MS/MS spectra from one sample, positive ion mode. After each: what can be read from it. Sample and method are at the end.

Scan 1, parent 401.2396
Weak (<10%): 100.039 [C4H6NO2+] 102.091 [C5H12NO+] 112.076 [C6H10NO+] 116.071 [C5H10NO2+] 120.081 129.102 132.102 136.076 [C8H10NO+] 137.107 138.091 140.071 [C7H10NO2+] 144.102 166.086 [C9H12NO2+] 184.097 [C9H14NO3+] 202.127 208.097 211.144 [C11H19N2O2+] 213.095 229.155 238.108 [C12H16NO4+] 243.134 270.098 [C12H16NO6+] 283.129 [C13H19N2O5+] 284.113 [C13H18NO6+] 310.213 325.176 [C16H25N2O5+ (loss of C2H8N2O)] 371.160 383.161
Medium (10-30%): 154.086 [C8H12NO2+] 165.102 [C9H13N2O+] 178.086 [C10H12NO2+] 183.113 [C9H15N2O2+] 212.092 [C10H14NO4+] 256.118 [C12H18NO5+]
Strong (30-70%): 401.240 [C18H33N4O6+ precursor]
Very strong (>70%): 201.123 [C9H17N2O3+]
Call: Composition C18H33N4O6+; not identified further. Confidence 1.00. Eluted at 3.0 min.

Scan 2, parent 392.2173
Weak (<10%): 116.071 [C5H10NO2+] 121.084 129.102 130.065 [C9H8N+] 132.102 133.086 136.076 146.096 [C10H12N+] 149.023 [C8H5O3+] 154.086 [C8H12NO2+] 166.086 182.081 187.123 [C12H15N2+] 188.070 227.176 [C12H23N2O2+] 228.087 [C10H14NO5+] 233.165 [C14H21N2O+] 234.132 243.113 249.123 255.114 258.097 283.108 295.163 320.233 321.181
Medium (10-30%): 162.091 [C10H12NO+] 199.181 [C11H23N2O+] 215.118 [C13H15N2O+] 261.124 [C14H17N2O3+] 279.132 279.171 [C15H23N2O3+]
Strong (30-70%): 120.081 200.092 [C9H14NO4+] 392.216 [C20H30N3O5+ precursor]
Very strong (>70%): 233.129 [C13H17N2O2+]
Call: Ion C20H30N3O5+, likely [M+H]+ of C20H29N3O5; structure open. Confidence 0.97. Eluted at 3.3 min.

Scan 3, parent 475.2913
Weak (<10%): 102.055 104.053 121.084 129.102 132.102 [C6H14NO2+] 148.061 159.092 [C10H11N2+] 189.076 [C8H13O5+] 200.128 213.124 [C10H17N2O3+] 214.107 214.163 226.108 [C11H16NO4+] 228.123 [C11H18NO4+] 229.118 [C10H17N2O4+] 229.155 [C11H21N2O3+] 230.159 242.139 [C12H20NO4+] 244.082 247.129 [C10H19N2O5+] 247.144 263.102 [C13H15N2O4+] 264.143 297.145 [C14H21N2O5+] 315.207 [C19H27N2O2+] 327.134 360.228 [C20H30N3O3+] 376.221 377.226 392.216
Medium (10-30%): 475.290 [C25H39N4O5+ precursor]
Strong (30-70%): 116.071 [C5H10NO2+] 120.081 185.165 [C10H21N2O+]
Very strong (>70%): 213.160 [C11H21N2O2+] 263.139 [C14H19N2O3+]
Call: Ion C25H39N4O5+, likely [M+H]+ of C25H38N4O5; structure open. Likely class: Polypeptides. Confidence 0.95. Eluted at 3.3 min.
Possible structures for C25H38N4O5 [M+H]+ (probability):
CC(C)CC(N)C(=O)NC(C(=O)NC(Cc1ccccc1)C(=O)N1CCCC1C(=O)O)C(C)C (in silico) (6%)
CCC(C)C(N)C(=O)NC(C(=O)NC(Cc1ccccc1)C(=O)N1CCCC1C(=O)O)C(C)C (in silico) (4%)
none of these (90%)

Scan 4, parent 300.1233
Weak (<10%): 117.074 119.049 123.044 123.081 137.079 142.050 144.081 147.044 153.070 154.123 156.102 166.058 180.081 183.085 209.079 220.097 226.086 [C14H12NO2+ (loss of C3H6O2)] 254.081 254.138 255.112 273.096 282.113 300.121 [C17H18NO4+ precursor]
Medium (10-30%): 116.071 [C5H10NO2+] 130.065 [C9H8N+] 254.118 [C16H16NO2+ (loss of CH2O2)]
Strong (30-70%): 165.055 [C9H9O3+] 182.081 [C9H12NO3+] 208.076 [C14H10NO+ (loss of C3H8O3)] 272.092 [C15H14NO4+ (loss of C2H4)]
Very strong (>70%): 136.076 [C8H10NO+]
Call: Ion C17H18NO4+, likely [M+H]+ of C17H17NO4; structure open. Likely class: Carboxylic acids and derivatives. Confidence 0.94. Eluted at 3.5 min.
Possible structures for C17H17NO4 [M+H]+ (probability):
3-(4-hydroxyphenyl)-2-[(2-phenylacetyl)amino]propanoic acid, O=C(Cc1ccccc1)NC(Cc1ccc(O)cc1)C(=O)O (30%)
none of these (70%)

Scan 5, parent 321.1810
Weak (<10%): 100.112 107.049 120.081 129.110 144.081 162.091 165.055 166.086 214.086 230.081 258.076 258.113 263.056 275.175 [C16H23N2O2+ (loss of CH2O2)] 276.087 276.135 294.145 303.170 304.117
Medium (10-30%): 208.097 [C11H14NO3+] 321.181 [C17H25N2O4+ precursor]
Very strong (>70%): 128.107 [C7H14NO+]
Call: Ion C17H25N2O4+, likely [M+H]+ of C17H24N2O4; structure open. Confidence 0.79. Eluted at 3.1 min.

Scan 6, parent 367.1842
Weak (<10%): 101.060 102.055 110.060 110.071 115.075 116.071 [C5H10NO2+] 120.081 129.102 138.055 [C7H8NO2+] 140.068 [C5H11NNaO2+] 154.084 [C6H13NNaO2+] 155.032 164.108 166.086 180.063 188.071 192.102 208.097 209.129 219.113 223.144 226.107 236.091 236.139 250.105 [C11H17NNaO4+] 251.138 252.140 254.156 269.119 303.100 321.145 349.137
Medium (10-30%): 254.100 [C10H17NNaO5+] 268.116 [C11H19NNaO5+ (loss of C5H9NO)]
Strong (30-70%): 253.152 [C11H22N2NaO3+]
Very strong (>70%): 367.185 [C16H28N2NaO6+ precursor]
Call: Ion C16H28N2NaO6+, likely [M+Na]+ of C16H28N2O6; structure open. Likely class: Carboxylic acids and derivatives. Confidence 0.97. Eluted at 3.3 min.
Possible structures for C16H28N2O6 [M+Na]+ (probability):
CC(C)CC(NC(=O)CCCC(=O)O)C(=O)NC(C(=O)O)C(C)C (in silico) (7%)
CC(C)CC(NC(=O)C(NC(=O)CCCC(=O)O)C(C)C)C(=O)O (in silico) (3%)
none of these (90%)

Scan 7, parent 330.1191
Weak (<10%): 109.028 [C6H5O2+] 116.071 [C5H10NO2+] 120.081 130.086 [C6H12NO2+] 136.076 [C8H10NO+] 152.034 [C7H6NO3+] 153.018 [C7H5O4+] 154.050 [C7H8NO3+] 155.034 [C7H7O4+] 170.045 [C7H8NO4+] 176.107 [C11H14NO+] 180.029 [C8H6NO4+] 181.013 [C8H5O5+] 182.045 [C8H8NO4+] 192.102 [C11H14NO2+] 194.117 [C11H16NO2+] 210.040 [C9H8NO5+] 212.128 [C11H18NO3+] 216.050 [C8H10NO6+] 256.097 258.113 285.087 285.116 302.103 312.109 [C14H18NO7+ (loss of H2O)]
Medium (10-30%): 132.102 [C6H14NO2+] 137.023 [C7H5O3+] 198.040 [C8H8NO5+] 204.102 [C12H14NO2+] 220.097 [C12H14NO3+] 240.123 [C12H18NO4+ (loss of C2H2O4)] 248.092 [C13H14NO4+ (loss of CH6O4)]
Strong (30-70%): 222.113 [C12H16NO3+] 238.108 [C12H16NO4+ (loss of C2H4O4)]
Very strong (>70%): 266.103 [C13H16NO5+ (loss of CH2O2 + H2O)] 284.113 [C13H18NO6+ (loss of CH2O2)]
Call: Ion C14H20NO8+, likely [M+H]+ of C14H19NO8; structure open. Likely class: Carboxylic acids and derivatives. Confidence 0.97. Eluted at 3.2 min.

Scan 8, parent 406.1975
Weak (<10%): 102.055 112.112 [C7H14N+] 116.071 121.084 140.107 141.139 142.086 157.105 167.090 170.118 177.102 [C10H13N2O+] 184.097 186.132 191.081 192.102 195.113 198.092 214.127 223.108 [C11H15N2O3+] 242.122 247.108 [C13H15N2O3+] 250.127 361.194 406.196 [C20H28N3O6+ precursor]
Medium (10-30%): 156.102 [C8H14NO2+] 169.134 [C9H17N2O+] 197.128 [C10H17N2O2+] 203.118 [C12H15N2O+] 241.118 [C11H17N2O4+] 293.113 [C14H17N2O5+]
Strong (30-70%): 120.081 166.086 [C9H12NO2+] 185.129 [C9H17N2O2+] 249.124 [C13H17N2O3+] 360.192 [C19H26N3O4+ (loss of CH2O2)]
Very strong (>70%): 213.123 [C10H17N2O3+]
Call: Ion C20H28N3O6+, likely [M+H]+ of C20H27N3O6; structure open. Confidence 0.97. Eluted at 3.3 min.

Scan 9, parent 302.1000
Weak (<10%): 100.039 [C4H6NO2+] 102.091 [C5H12NO+] 107.049 116.071 120.081 123.080 130.065 132.102 137.021 138.091 139.039 142.063 [C8H9NNa+] 154.087 156.102 158.118 165.102 182.118 183.113 189.077 202.108 202.127 210.112 221.012 239.050 239.139 256.108 256.155 257.060 261.124 279.134 284.090 284.140
Medium (10-30%): 155.032 [C5H8NaO4+] 201.123
Strong (30-70%): 188.068 [C9H11NNaO2+]
Very strong (>70%): 302.100 [C14H17NNaO5+ precursor]
Call: Ion C14H17NNaO5+, likely [M+Na]+ of C14H17NO5; structure open. Likely class: Carboxylic acids and derivatives. Confidence 0.96. Eluted at 3.0 min.

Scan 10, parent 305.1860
Weak (<10%): 107.049 112.076 [C6H10NO+] 116.071 [C5H10NO2+] 120.081 121.084 130.065 140.071 164.107 166.086 193.105 200.071 203.118 216.102 249.124 258.112 258.132 259.146 259.181 260.093 265.104 288.087
Medium (10-30%): 112.112 [C7H14N+] 146.096 [C10H12N+] 305.186 [C17H25N2O3+ precursor]
Very strong (>70%): 192.102 [C11H14NO2+]
Call: Ion C17H25N2O3+, likely [M+H]+ of C17H24N2O3; structure open. Confidence 0.75. Eluted at 3.3 min.

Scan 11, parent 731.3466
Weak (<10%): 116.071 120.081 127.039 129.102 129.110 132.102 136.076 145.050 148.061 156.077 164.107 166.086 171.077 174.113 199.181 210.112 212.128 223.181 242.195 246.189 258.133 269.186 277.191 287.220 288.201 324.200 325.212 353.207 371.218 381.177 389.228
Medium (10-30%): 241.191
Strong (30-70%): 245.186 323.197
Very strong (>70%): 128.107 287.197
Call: No confident match or formula. Eluted at 3.0 min.

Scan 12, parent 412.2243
Weak (<10%): 102.055 116.071 [C5H10NO2+] 121.084 129.102 132.102 136.076 [C8H10NO+] 154.086 166.086 [C9H12NO2+] 182.118 183.077 185.165 213.124 220.153 229.155 238.107 248.147 252.123 [C13H18NO4+] 253.118 267.149 270.134 274.144 [C16H20NO3+] 282.098 298.129 308.197 314.158 367.186 394.186 395.181
Medium (10-30%): 247.144 [C14H19N2O2+] 254.103 313.155 [C18H21N2O3+ (loss of C5H9NO)]
Very strong (>70%): 120.081 219.149 [C13H19N2O+]
Call: Ion C23H30N3O4+, likely [M+H]+ of C23H29N3O4; structure open. Confidence 0.95. Eluted at 3.4 min.
Possible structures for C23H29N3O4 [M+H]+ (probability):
Val-Phe-Phe, CC(C)C(N)C(=O)NC(Cc1ccccc1)C(=O)NC(Cc1ccccc1)C(=O)O (22%)
Phe-Val-Phe, CC(C)C(NC(=O)C(N)Cc1ccccc1)C(=O)NC(Cc1ccccc1)C(=O)O (7%)
none of these (71%)

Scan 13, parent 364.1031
Weak (<10%): 107.049 [C7H7O+] 109.028 [C6H5O2+] 121.084 125.023 [C6H5O3+] 152.057 155.034 [C7H7O4+] 174.055 [C10H8NO2+] 181.013 [C8H5O5+] 226.087 [C14H12NO2+] 244.097 [C14H14NO3+] 257.100 273.095 301.091 319.101 346.093 [C17H16NO7+ (loss of H2O)]
Medium (10-30%): 119.073 [C8H9N+•] 131.049 [C9H7O+] 137.023 [C7H5O3+] 146.060 [C9H8NO+] 153.018 [C7H5O4+] 210.092 [C14H12NO+] 228.102 [C14H14NO2+] 240.066 [C14H10NO3+] 242.081 [C14H12NO3+] 274.108 [C15H16NO4+ (loss of C2H2O4)] 282.076 [C16H12NO4+ (loss of CH6O4)]
Strong (30-70%): 166.086 [C9H12NO2+] 196.076 [C13H10NO+] 238.086 [C15H12NO2+] 254.081 [C15H12NO3+] 272.092 [C15H14NO4+ (loss of C2H4O4)] 284.092 [C16H14NO4+ (loss of CH4O4)] 318.097 [C16H16NO6+ (loss of CH2O2)]
Very strong (>70%): 120.081 256.097 [C15H14NO3+] 300.087 [C16H14NO5+ (loss of CH2O2 + H2O)]
Call: Ion C17H18NO8+, likely [M+H]+ of C17H17NO8; structure open. Likely class: Carboxylic acids and derivatives. Confidence 0.97. Eluted at 3.4 min.

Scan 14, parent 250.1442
Weak (<10%): 119.049 [C8H7O+] 137.079 166.058 182.081 [C9H12NO3+ (loss of C5H8)] 204.102 204.138 205.134 250.144 [C14H20NO3+ precursor]
Medium (10-30%): 123.044 [C7H7O2+] 147.044 [C9H7O2+]
Strong (30-70%): 136.076 [C8H10NO+]
Very strong (>70%): 165.055 [C9H9O3+ (loss of C5H11N)]
Call: Composition C14H20NO3+; not identified further. Likely class: Carboxylic acids and derivatives. Confidence 1.00. Eluted at 3.4 min.

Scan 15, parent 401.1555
Weak (<10%): 112.076 114.055 116.071 140.071 [C7H10NO2+] 152.034 170.045 180.066 184.134 192.102 198.113 [C10H16NO3+] 209.100 210.113 224.092 225.124 227.111 265.082 265.155 271.129 293.150 309.145 311.160 327.083 337.139 339.155 355.150 [C16H23N2O7+ (loss of CH2O2)] 357.165 374.208 383.145
Medium (10-30%): 102.055 [C4H8NO2+] 130.050 [C5H8NO3+] 164.107 [C10H14NO+] 180.102 [C10H14NO2+] 182.118 [C10H16NO2+] 208.097 [C11H14NO3+]
Strong (30-70%): 148.061 [C5H10NO4+]
Very strong (>70%): 226.108 [C11H16NO4+]
Call: Ion C17H25N2O9+, likely [M+H]+ of C17H24N2O9; structure open. Confidence 0.87. Eluted at 3.5 min.

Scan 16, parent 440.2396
Weak (<10%): 116.071 [C5H10NO2+] 120.081 136.076 165.055 182.081 183.149 [C10H19N2O+] 184.153 211.144 [C11H19N2O2+] 213.095 213.124 297.145 326.208 422.229
Medium (10-30%): 184.097 [C9H14NO3+] 230.158 325.176 [C16H25N2O5+]
Strong (30-70%): 229.155 [C11H21N2O3+]
Very strong (>70%): 212.092 [C10H14NO4+]
Call: Ion C21H34N3O7+, likely [M+H]+ of C21H33N3O7; structure open. Confidence 0.96. Eluted at 3.3 min.

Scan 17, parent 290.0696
Weak (<10%): 100.039 [C4H6NO2+] 104.053 [C4H10NS+] 113.023 [C5H5O3+] 114.055 [C5H8NO2+] 119.049 120.081 123.044 [C7H7O2+] 134.060 142.050 [C6H8NO3+] 147.044 [C9H7O2+] 152.071 [C8H10NO2+] 154.050 169.086 [C9H13O3+] 170.045 178.050 180.066 [C9H10NO3+] 182.081 [C9H12NO3+] 197.064 198.040 204.139 216.051 [C8H10NO6+ (loss of C3H6S)] 224.056 [C10H10NO5+ (loss of CH6OS)] 226.054 243.113 246.079 248.148 272.128 290.070 [C11H16NO6S+ precursor]
Medium (10-30%): 131.016 [C5H7O2S+] 133.032 [C5H9O2S+] 136.076 [C8H10NO+] 150.059 [C5H12NO2S+] 244.064 [C10H14NO4S+ (loss of CH2O2)] 250.144
Strong (30-70%): 196.061 [C9H10NO4+ (loss of C2H6O2S)]
Very strong (>70%): 165.055 [C9H9O3+]
Call: Ion C11H16NO6S+, likely [M+H]+ of C11H15NO6S; structure open. Confidence 0.91. Eluted at 3.4 min.
Possible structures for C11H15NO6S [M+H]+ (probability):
CSCCC(NC(=O)C(O)=CC=CC(=O)O)C(=O)O (in silico) (11%)
CSCCC(NC(=O)C=CCC(=O)C(=O)O)C(=O)O (in silico) (5%)
CSCCC(NC(=O)C=CC(O)=CC(=O)O)C(=O)O (in silico) (5%)
none of these (79%)

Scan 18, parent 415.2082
Weak (<10%): 116.071 [C5H10NO2+] 118.086 [C5H12NO2+] 120.081 129.102 130.086 132.102 156.065 182.117 [C10H16NO2+] 189.124 [C8H17N2O3+] 209.078 211.144 [C11H19N2O2+] 212.092 [C10H14NO4+] 221.129 224.128 [C12H18NO3+] 228.122 [C11H18NO4+] 238.107 [C12H16NO4+] 253.128 255.134 [C12H19N2O4+] 255.170 267.134 269.150 271.137 284.113 [C13H18NO6+] 285.145 299.132 301.176 370.206 397.197
Medium (10-30%): 183.076 [C8H11N2O3+] 256.118 [C12H18NO5+] 323.197 [C17H27N2O4+ (loss of C2H4O4)] 351.192 [C18H27N2O5+ (loss of CH2O2 + H2O)]
Strong (30-70%): 270.134 [C13H20NO5+]
Very strong (>70%): 252.123 [C13H18NO4+] 298.129 [C14H20NO6+] 369.202 [C18H29N2O6+ (loss of CH2O2)]
Call: Ion C19H31N2O8+, likely [M+H]+ of C19H30N2O8; structure open. Confidence 0.87. Eluted at 3.6 min.

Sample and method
Species: Streptomyces sp. YR375
Instrument: Q Exactive
Sample: material: culture supernatant; method: C18 reverse phase, positive mode, Q Exactive; strain: Streptomyces sp. YR375; medium: R2A; extract: methanol-water (1:1)
Title: Populus trees 153 microbial isolates
Accession: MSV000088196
